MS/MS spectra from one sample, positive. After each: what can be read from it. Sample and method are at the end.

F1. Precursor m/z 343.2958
strong (>30%): 240.2317 [C15H30NO+]
medium (5-30%): 95.0893 132.8866 139.0167 152.8887 167.0220 179.0617 183.1762 184.1757 190.8801 233.1010 239.9058 241.2343 276.9837
-> Composition C19H39N2O3+; not identified further. Class: Carboxylic acids and derivatives. Estimated probability 0.98. Eluted at 5.5 min.

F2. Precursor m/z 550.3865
strong (>30%): 184.0730 [C5H15NO4P+]
medium (5-30%): 86.1038 104.1076 [C5H14NO+] 120.9733 124.9986 163.1121 [C11H15O+] 166.0627 [C5H13NO3P+] 229.1755 307.1895 367.3189 [C23H43O3+] 491.2536 532.3781 [C28H55NO6P+] 533.3752 550.3838 [precursor]
-> Lipid: LPC 20:1 (C28H56NO7P, [M+H]+). Double-bond position and branching are not determined. Eluted at 7.6 min.

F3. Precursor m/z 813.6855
strong (>30%): 184.0746 [C12H10NO+]
medium (5-30%): 129.0737 164.9194 184.1162 184.8831 310.3817 341.3077 381.0345 390.2745 [C20H41NO4P+] 423.3121 457.1732 492.4120 628.3817 811.4927
-> Fragments are those of a sphingomyelin. Mass fits SM 42:2;O2, C47H93N2O6P, as [M+H]+. Sum composition; the individual chains are not resolved. Eluted at 8.4 min.

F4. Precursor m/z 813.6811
strong (>30%): 184.0735 [C5H15NO4P+]
medium (5-30%): 80.9502 98.9867 104.1084 185.0805 191.1850 207.9977 268.2698 301.2432 377.1992 421.3352 439.7341 671.4838 725.5756
-> Fragments are those of a sphingomyelin. Mass fits SM 42:2;O2, C47H93N2O6P, as [M+H]+. Eluted at 8.8 min.

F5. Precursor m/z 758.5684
strong (>30%): 184.0742 [C5H15NO4P+]
medium (5-30%): 146.9841 [C4H4O4P+] 164.0095 185.0764 332.2646 371.1644 475.3813 476.3874 [C26H55NO4P+] 597.5322 617.4528 [C34H66O7P+] 617.5220 696.3986 755.4612 758.5621 [precursor]
-> Lipid PC 34:2 (C42H80NO8P, [M+H]+); chains and positions are not fixed. Estimated probability 1.00. Eluted at 8.8 min.

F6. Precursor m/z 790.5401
strong (>30%): 184.0741 [C5H15NO4P+]
medium (5-30%): 97.0660 113.1332 [C8H17+] 143.0822 186.0855 207.9951 243.1531 315.1847 [C19H25NO3+•] 413.3077 507.4130 529.0881 649.5187 [C43H69O4+] 650.5188 651.5347 [C43H71O4+]
-> Ion formula probably C45H77NO8P+. Estimated probability 0.58. Eluted at 9.3 min.

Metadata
Organism: Mus musculus
Mass spectrometer: maXis
Study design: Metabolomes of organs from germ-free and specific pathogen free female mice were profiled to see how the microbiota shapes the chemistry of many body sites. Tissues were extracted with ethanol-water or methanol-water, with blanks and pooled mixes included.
Run details: genotype: germ free; health: healthy; sex: female; method: extraction methanol-water (1:1); C18 positive ESI; extract: methanol-water (1:1)
Title: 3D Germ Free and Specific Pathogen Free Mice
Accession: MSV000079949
